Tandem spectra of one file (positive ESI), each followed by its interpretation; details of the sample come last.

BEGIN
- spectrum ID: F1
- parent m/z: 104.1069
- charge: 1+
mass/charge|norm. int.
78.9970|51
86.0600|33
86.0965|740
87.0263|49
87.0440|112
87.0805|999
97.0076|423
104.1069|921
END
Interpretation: Composition C5H14NO+; not identified further. Possibly formed in the source. (p = 1.00). Retention time: 6.5 min.
Peak formulas, by exact mass: 104.1069 = precursor; 87.0805 = C5H11O+; 86.0965 = C5H12N+

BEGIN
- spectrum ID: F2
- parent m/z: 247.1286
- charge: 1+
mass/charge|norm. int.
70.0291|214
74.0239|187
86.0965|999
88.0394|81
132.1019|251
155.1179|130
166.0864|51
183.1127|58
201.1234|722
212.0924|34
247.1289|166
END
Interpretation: C10H19N2O5+; most likely C10H18N2O5 as [M+H]+. No structure assigned. (p = 0.99). Retention time: 6.7 min.
Peak formulas, by exact mass: 247.1289 = precursor; 201.1234 = C9H17N2O3+; 183.1127 = C9H15N2O2+; 166.0864 = C9H12NO2+; 155.1179 = C8H15N2O+; 132.1019 = C6H14NO2+; 88.0394 = C3H6NO2+; 86.0965 = C5H12N+; 74.0239 = C2H4NO2+; 70.0291 = C3H4NO+
Chance of each structure for C10H18N2O5 [M+H]+: 43% beta-Aspartylleucine, CC(C)CC(NC(=O)CC(N)C(=O)O)C(=O)O; 3% Asp-Ile, CCC(C)C(NC(=O)C(N)CC(=O)O)C(=O)O; 54% not listed

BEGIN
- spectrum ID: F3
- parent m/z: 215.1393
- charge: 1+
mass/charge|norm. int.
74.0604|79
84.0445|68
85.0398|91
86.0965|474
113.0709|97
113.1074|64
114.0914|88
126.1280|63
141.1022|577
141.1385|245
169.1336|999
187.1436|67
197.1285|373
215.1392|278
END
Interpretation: C10H19N2O3+; most likely C10H18N2O3 as [M+H]+. No structure assigned. (p = 0.97). Retention time: 7.1 min.
Peak formulas, by exact mass: 215.1392 = precursor; 197.1285 = C10H17N2O2+; 187.1436 = C9H19N2O2+; 169.1336 = C9H17N2O+; 141.1385 = C8H17N2+; 141.1022 = C7H13N2O+; 126.1280 = C8H16N+; 114.0914 = C6H12NO+; 113.1074 = C6H13N2+; 113.0709 = C5H9N2O+; 86.0965 = C5H12N+; 85.0398 = C3H5N2O+; 84.0445 = C4H6NO+; 74.0604 = C3H8NO+
Chance of each structure for C10H18N2O3 [M+H]+: 23% CC(C)CC1NC(=O)C(C(C)O)NC1=O; 10% 3-butan-2-yl-6-(1-hydroxyethyl)piperazine-2,5-dione, CCC(C)C1NC(=O)C(C(C)O)NC1=O (in silico); 3% CC(C)CC1NC(C(C)C(=O)O)NC1=O; 64% not listed

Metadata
Sample origin: Ampelomyces
Acquired on: Q Exactive
Study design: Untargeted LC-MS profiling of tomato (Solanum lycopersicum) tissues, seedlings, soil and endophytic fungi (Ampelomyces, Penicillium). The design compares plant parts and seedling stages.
Material: fungal Filtrate
Method: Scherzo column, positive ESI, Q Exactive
Extract: methanol-water (1:1)
Time: 1 month
Project: Tomato Endophyte Positive Mode
